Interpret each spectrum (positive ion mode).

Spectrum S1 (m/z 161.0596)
55.018 31
77.038 212 = C6H5+ loss of C4H4O2
79.054 872 = C6H7+ loss of C4H2O2
89.038 47 = C7H5+ loss of C3H4O2
90.046 465 = C7H6+•
91.054 55 = C7H7+ loss of C3H2O2
95.049 283 = C6H7O+ loss of C4H2O
102.046 34
103.054 625 = C8H7+ loss of C2H2O2
105.070 234 = C8H9+ loss of C2O2
118.041 803 = C8H6O+•
133.065 1000 = C9H9O+ loss of CO
161.060 47 = precursor
Annotation: Ion formula C10H9O2+; adduct and structure open. Possibly formed in the source. RT = 482 s

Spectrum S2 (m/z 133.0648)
53.039 70 = C4H5+ loss of C5H4O
66.047 120
77.039 51 = C6H5+ loss of C3H4O
79.054 634 = C6H7+ loss of C3H2O
89.039 257 = C7H5+ loss of C2H4O
90.047 1000 = C7H6+•
91.055 84 = C7H7+ loss of C2H2O
92.026 110 = C6H4O+•
95.049 833 = C6H7O+ loss of C3H2
102.047 46
103.055 471 = C8H7+ loss of CH2O
105.070 155 = C8H9+ loss of CO
118.042 713 = C8H6O+•
133.065 251 = precursor
Annotation: Ion formula C9H9O+; adduct and structure open. Class: Phenol ethers. Possibly formed in the source. RT = 483 s

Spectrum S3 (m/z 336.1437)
114.055 394 = C5H8NO2+
181.086 1000 = C10H13O3+
190.062 60
208.073 40
223.096 201 = C12H15O4+
Annotation: Ion formula probably C17H22NO6+. RT = 485 s

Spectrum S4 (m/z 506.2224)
69.033 38
81.034 39
81.070 1000 = C6H9+
87.008 31
95.086 143 = C7H11+
97.029 80 = C5H5O2+
109.029 162 = C6H5O2+
127.040 168 = C6H7O3+
137.133 185
152.072 60
161.061 112
383.347 36
Annotation: Ion C22H36NO12+, likely [M+NH4]+ of C22H32O12; structure open. RT = 486 s

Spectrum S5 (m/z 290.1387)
98.060 979 = C5H8NO+
119.049 52 = C8H7O+
121.065 63 = C8H9O+
133.065 223 = C9H9O+
147.044 97 = C9H7O2+
151.075 188 = C9H11O2+
161.060 1000 = C10H9O2+
163.075 68 = C10H11O2+
175.039 80 = C10H7O3+
190.063 70
191.070 268 = C11H11O3+ loss of C5H9NO
193.086 63 = C11H13O3+ loss of C5H7NO
205.050 56 = C11H9O4+ loss of C5H11N
221.081 69 = C12H13O4+ loss of C4H7N
Annotation: Ion formula C16H20NO4+; adduct and structure open. RT = 486 s

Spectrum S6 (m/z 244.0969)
55.018 63 = C3H3O+
82.028 1000 = C4H4NO+
84.044 68 = C4H6NO+
105.070 37
121.064 148 = C8H9O+
133.065 383 = C9H9O+
161.060 749 = C10H9O2+ loss of C4H5NO
163.075 118 = C10H11O2+ loss of C4H3NO
171.080 61 = C12H11O+ loss of C2H3NO2
183.068 30
198.091 52 = C13H12NO+ loss of CH2O2
226.086 70 = C14H12NO2+ loss of H2O
Annotation: Ion formula C14H14NO3+; adduct and structure open. RT = 486 s

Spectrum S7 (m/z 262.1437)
55.054 185 = C4H7+
70.065 406 = C4H8N+
72.081 94 = C4H10N+
84.044 54 = C4H6NO+
98.060 248 = C5H8NO+
105.070 222 = C8H9+
130.086 80 = C6H12NO2+
133.065 71 = C9H9O+
135.080 96 = C9H11O+
148.052 55
161.060 171 = C10H9O2+
163.076 81 = C10H11O2+ loss of C5H9NO
176.047 647 = C10H8O3+•
191.070 1000 = C11H11O3+ loss of C4H9N
Annotation: Ion formula C15H20NO3+; adduct and structure open. RT = 487 s

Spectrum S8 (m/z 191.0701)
79.054 506 = C6H7+
91.054 658 = C7H7+
95.049 225 = C6H7O+ loss of C5H4O2
103.054 604 = C8H7+ loss of C3H4O3
105.033 305 = C7H5O+ loss of C4H6O2
105.070 342 = C8H9+ loss of C3H2O3
118.041 245 = C8H6O+•
119.049 818 = C8H7O+ loss of C3H4O2
120.057 411 = C8H8O+•
132.057 853 = C9H8O+•
133.028 504 = C8H5O2+ loss of C3H6O
147.044 213 = C9H7O2+ loss of C2H4O
148.052 1000 = C9H8O2+•
163.075 881 = C10H11O2+ loss of CO
Annotation: Ion formula C11H11O3+; adduct and structure open. Class: Cinnamic acids and derivatives. RT = 487 s

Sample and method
Organism: Piper
Instrument: Orbitrap ID-X
Study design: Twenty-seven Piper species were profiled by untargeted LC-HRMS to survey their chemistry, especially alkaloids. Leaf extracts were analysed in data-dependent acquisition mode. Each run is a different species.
Preparation in this study: Leaf tissue extracted with ethanol/water (75:25); LC-HRMS on Orbitrap ID-X, dd-MS2 acquisition, 1 uL injection.
Method: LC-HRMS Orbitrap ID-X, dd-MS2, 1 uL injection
Extract: ethanol/water 75:25
Material: leaf
Title: Piper Plants LC-HRMS Screening
Repository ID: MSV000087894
